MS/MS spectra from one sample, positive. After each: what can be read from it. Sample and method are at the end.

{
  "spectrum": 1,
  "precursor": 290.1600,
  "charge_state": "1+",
  "ms2": {"290.1601": [17.5, "C13H24NO6+ (precursor)"], "273.1343": [24.3, "C13H21O6+ (loss of NH3)"], "255.1236": [10.0, "C13H19O5+ (loss of H2O + NH3)"], "237.1132": [9.3, "C13H17O4+ (loss of 2 H2O + NH3)"], "227.1288": [43.1, "C12H19O4+ (loss of CH5NO2)"], "209.1178": [4.2, "C12H17O3+ (loss of CH7NO3)"], "185.1178": [21.7, "C10H17O3+"], "169.0866": [100.0, "C9H13O3+"], "167.1073": [17.6, "C10H15O2+"], "139.1123": [7.7, "C9H15O+"], "127.0757": [23.7, "C7H11O2+"], "113.0600": [5.0, "C6H9O2+"], "111.0445": [5.0, "C6H7O2+"], "109.0651": [4.4, "C7H9O+"], "101.0599": [8.7, "C5H9O2+"]}
}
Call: C13H24NO6+; most likely C13H20O6 as [M+NH4]+. No structure assigned. Retention 0.6 min.

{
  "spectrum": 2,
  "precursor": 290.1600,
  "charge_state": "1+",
  "ms2": {"290.1602": [16.7, "C13H24NO6+ (precursor)"], "273.1342": [22.9, "C13H21O6+ (loss of NH3)"], "255.1234": [9.6, "C13H19O5+ (loss of H2O + NH3)"], "237.1129": [9.3, "C13H17O4+ (loss of 2 H2O + NH3)"], "227.1287": [43.2, "C12H19O4+ (loss of CH5NO2)"], "209.1180": [5.3, "C12H17O3+ (loss of CH7NO3)"], "185.1177": [19.0, "C10H17O3+"], "169.0865": [100.0, "C9H13O3+"], "167.1072": [18.7, "C10H15O2+"], "157.1231": [4.3, "C9H17O2+"], "139.1123": [7.4, "C9H15O+"], "127.0757": [22.0, "C7H11O2+"], "121.1010": 3.2, "113.0601": [4.2, "C6H9O2+"], "111.0442": [5.0, "C6H7O2+"], "109.0652": 3.9, "101.0598": [8.4, "C5H9O2+"]}
}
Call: C13H24NO6+; most likely C13H20O6 as [M+NH4]+. No structure assigned. Retention 1.3 min.
Candidates for C13H20O6 [M+NH4]+, with the chance of each: 0.05 6,8-dioxotridecanedioic acid, O=C(O)CCCCC(=O)CC(=O)CCCCC(=O)O; 0.03 CCC1CC(=O)OC(C)CC(=O)OC(C)CC(=O)O1; 0.03 CC(C)(CC(=O)CC(=O)CC(C)(C)C(=O)O)C(=O)O (in silico); 0.89 other

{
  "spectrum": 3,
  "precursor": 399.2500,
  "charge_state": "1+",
  "ms2": {"399.2559": [3.4, "C18H40O7P+ (precursor)"], "381.3165": 3.3, "299.1626": [30.4, "C12H28O6P+"], "267.1212": 5.7, "243.1001": [5.0, "C8H20O6P+"], "199.0735": [100.0, "C6H16O5P+"], "181.0844": 3.5, "143.0108": [15.4, "C2H8O5P+"], "125.0001": [3.7, "C2H6O4P+"], "123.0420": 4.7, "101.0962": [11.2, "C6H13O+"], "98.9842": [6.0, "H4O4P+"]}
}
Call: C18H39O7P, [M+H]+: Tri(butoxyethyl)phosphate or an isomer (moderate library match). CCCCOCCOP(=O)(OCCOCCCC)OCCOCCCC. Compound class: Organic acids and derivatives / Organic phosphoric acids and derivatives. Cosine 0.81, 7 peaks. Retention 3.8 min.

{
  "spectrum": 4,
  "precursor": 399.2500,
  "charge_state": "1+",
  "ms2": {"299.1629": [32.3, "C12H28O6P+"], "267.1214": 3.8, "243.1002": [4.5, "C8H20O6P+"], "199.0736": [100.0, "C6H16O5P+"], "143.0109": [14.6, "C2H8O5P+"], "125.0002": [4.1, "C2H6O4P+"], "123.0420": 4.1, "101.0962": [10.0, "C6H13O+"], "98.9842": [5.3, "H4O4P+"]}
}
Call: Neutral formula C18H39O7P ([M+H]+); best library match Tri(butoxyethyl)phosphate, SMILES CCCCOCCOP(=O)(OCCOCCCC)OCCOCCCC. Isomers are not excluded. Compound class: Organic acids and derivatives > Organic phosphoric acids and derivatives. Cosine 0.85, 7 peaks. Retention 4.6 min.

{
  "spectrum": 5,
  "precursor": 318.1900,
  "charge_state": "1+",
  "ms2": {"318.1920": [28.1, "C15H28NO6+ (precursor)"], "301.1651": [5.9, "C15H25O6+ (loss of NH3)"], "203.0929": [5.3, "C9H15O5+"], "169.0869": [8.2, "C9H13O3+"], "165.0917": [4.6, "C10H13O2+"], "157.0866": [68.3, "C8H13O3+"], "145.0503": [5.1, "C6H9O4+"], "141.0913": [8.8, "C8H13O2+"], "127.0756": [4.8, "C7H11O2+"], "125.0602": [4.6, "C7H9O2+"], "123.0811": [7.2, "C8H11O+"], "115.0757": [36.9, "C6H11O2+"], "113.0599": [7.6, "C6H9O2+"], "109.0648": [5.5, "C7H9O+"], "101.0599": [13.7, "C5H9O2+"], "99.0442": [100.0, "C5H7O2+"], "97.0649": [39.4, "C6H9O+"], "95.0857": [5.4, "C7H11+"]}
}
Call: C15H28NO6+; most likely C15H24O6 as [M+NH4]+. No structure assigned. Retention 9.1 min.

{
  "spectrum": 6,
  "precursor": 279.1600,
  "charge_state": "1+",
  "ms2": {"279.1577": [100.0, "C16H23O4+ (precursor)"], "261.2226": 8.1, "261.1860": 6.2, "261.1489": [10.2, "C16H21O3+ (loss of H2O)"], "261.1113": 7.6, "243.1387": [4.4, "C16H19O2+ (loss of 2 H2O)"], "233.1544": [5.2, "C15H21O2+ (loss of CH2O2)"], "233.1169": [4.5, "C14H17O3+ (loss of C2H6O)"], "221.1169": [4.7, "C13H17O3+ (loss of C3H6O)"], "219.1013": [4.4, "C13H15O3+ (loss of C3H8O)"], "191.1050": 8.2, "149.0240": [6.8, "C8H5O3+"], "137.0965": [7.4, "C9H13O+"], "123.1174": [3.9, "C9H15+"], "123.0807": [5.2, "C8H11O+"], "121.1013": [3.8, "C9H13+"], "109.1014": [4.0, "C8H13+"], "95.0856": [3.9, "C7H11+"]}
}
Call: The ion is C16H23O4+. Retention 11.5 min.

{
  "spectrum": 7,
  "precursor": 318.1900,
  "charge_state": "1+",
  "ms2": {"318.1920": [27.3, "C15H28NO6+ (precursor)"], "203.0932": 4.7, "169.0866": [7.3, "C9H13O3+"], "157.0865": [62.0, "C8H13O3+"], "145.0500": [6.2, "C6H9O4+"], "141.0918": [8.1, "C8H13O2+"], "137.0967": [4.8, "C9H13O+"], "127.0757": [4.9, "C7H11O2+"], "125.0601": [5.4, "C7H9O2+"], "123.0807": [6.7, "C8H11O+"], "115.0756": [32.5, "C6H11O2+"], "113.0601": [11.2, "C6H9O2+"], "111.0443": [5.7, "C6H7O2+"], "109.0651": [5.7, "C7H9O+"], "101.0599": [13.2, "C5H9O2+"], "99.0442": [100.0, "C5H7O2+"], "97.0649": [38.4, "C6H9O+"], "95.0856": [7.0, "C7H11+"]}
}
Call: C15H28NO6+; most likely C15H24O6 as [M+NH4]+. No structure assigned. Retention 13.2 min.

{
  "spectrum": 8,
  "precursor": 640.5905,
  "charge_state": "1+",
  "ms2": {"640.5891": [14.4, "C39H78NO5+ (precursor)"], "311.2957": [18.7, "C20H39O2+"], "283.2643": [100.0, "C18H35O2+"], "255.2331": [17.0, "C16H31O2+"]}
}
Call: Ion formula probably C39H78NO5+. Retention 21.9 min.

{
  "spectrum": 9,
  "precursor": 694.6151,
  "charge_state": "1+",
  "ms2": {"676.7019": 22.9, "457.3694": [29.3, "C30H49O3+"], "311.2957": [27.0, "C20H39O2+"], "265.2538": [17.7, "C18H33O+"], "219.1389": [34.3, "C14H19O2+"], "205.1233": [33.2, "C13H17O2+"], "191.1803": [18.1, "C14H23+"], "191.1075": [25.5, "C12H15O2+"], "177.0917": [14.8, "C11H13O2+"], "163.1488": [14.8, "C12H19+"], "153.0917": [100.0, "C9H13O2+"], "151.0760": [19.6, "C9H11O2+"], "149.1332": [23.7, "C11H17+"], "135.1174": [14.4, "C10H15+"], "135.0811": [33.2, "C9H11O+"], "123.1173": [17.5, "C9H15+"], "109.1015": [20.5, "C8H13+"], "95.0857": [17.3, "C7H11+"]}
}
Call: C46H80NO3+; most likely C46H76O3 as [M+NH4]+. No structure assigned. Class: Prenol lipids. Retention 27.1 min.
Candidates for C46H76O3 [M+NH4]+, with the chance of each: 0.11 CCCCCCCCCCCCCCCCCC(=O)Oc1cc2c(c(C)c1C)OC(C)(CCC=C(C)CCC=C(C)CCC=C(C)C)CC2 (in silico); 0.89 other

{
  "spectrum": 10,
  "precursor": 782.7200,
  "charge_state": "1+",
  "ms2": {"764.7790": 9.7, "565.5213": [4.9, "C36H69O4+"], "551.5062": [12.7, "C35H67O4+"], "537.4902": [86.4, "C34H65O4+"], "523.4745": [89.6, "C33H63O4+"], "509.4586": [100.0, "C32H61O4+"], "495.4433": [10.6, "C31H59O4+"], "481.4273": 3.1, "239.2382": [5.9, "C16H31O+"], "225.2224": [5.6, "C15H29O+"], "211.2067": [6.7, "C14H27O+"], "123.1173": [4.4, "C9H15+"], "109.1016": [5.8, "C8H13+"], "95.0857": [7.5, "C7H11+"]}
}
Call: Ion formula probably C48H96NO6+. Retention 27.5 min.

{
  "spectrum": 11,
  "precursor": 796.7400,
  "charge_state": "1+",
  "ms2": {"778.7939": 3.7, "565.5215": 3.3, "552.5095": 18.4, "551.5062": [50.2, "C35H67O4+"], "538.4937": 15.3, "537.4905": [45.7, "C34H65O4+"], "524.4778": 34.3, "523.4749": [100.0, "C33H63O4+"], "510.4620": 3.6, "509.4591": [11.7, "C32H61O4+"], "495.4434": [4.8, "C31H59O4+"], "239.2383": [6.8, "C16H31O+"], "211.2068": 3.7, "123.1173": [4.0, "C9H15+"], "109.1016": [5.1, "C8H13+"], "95.0858": [6.3, "C7H11+"]}
}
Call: [M+NH4]+ of TG 46:0, C49H94O6 (rule-based lipid annotation). Retention 27.6 min.

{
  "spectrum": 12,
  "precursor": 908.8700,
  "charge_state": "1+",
  "ms2": {"908.8602": [36.4, "C57H114NO6+ (precursor)"], "664.6349": 5.4, "663.6315": [4.0, "C43H83O4+"], "636.6031": 10.6, "635.5997": [9.5, "C41H79O4+"], "608.5718": 100.0, "607.5677": [92.4, "C39H75O4+"], "523.4738": 3.8, "313.3022": 8.6, "312.2990": 30.7, "311.2956": [29.1, "C20H39O2+"], "285.2707": 11.2, "284.2678": 41.4, "283.2642": [47.7, "C18H35O2+"], "267.2690": [6.5, "C18H35O+"], "255.2332": [4.2, "C16H31O2+"], "109.1015": [4.1, "C8H13+"], "95.0857": [5.0, "C7H11+"]}
}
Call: triacylglycerol; TG 54:0; C57H110O6; [M+NH4]+. Sum composition; the individual chains are not resolved. Retention 30.4 min.

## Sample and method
Instrument: LTQ Velos ETD
Run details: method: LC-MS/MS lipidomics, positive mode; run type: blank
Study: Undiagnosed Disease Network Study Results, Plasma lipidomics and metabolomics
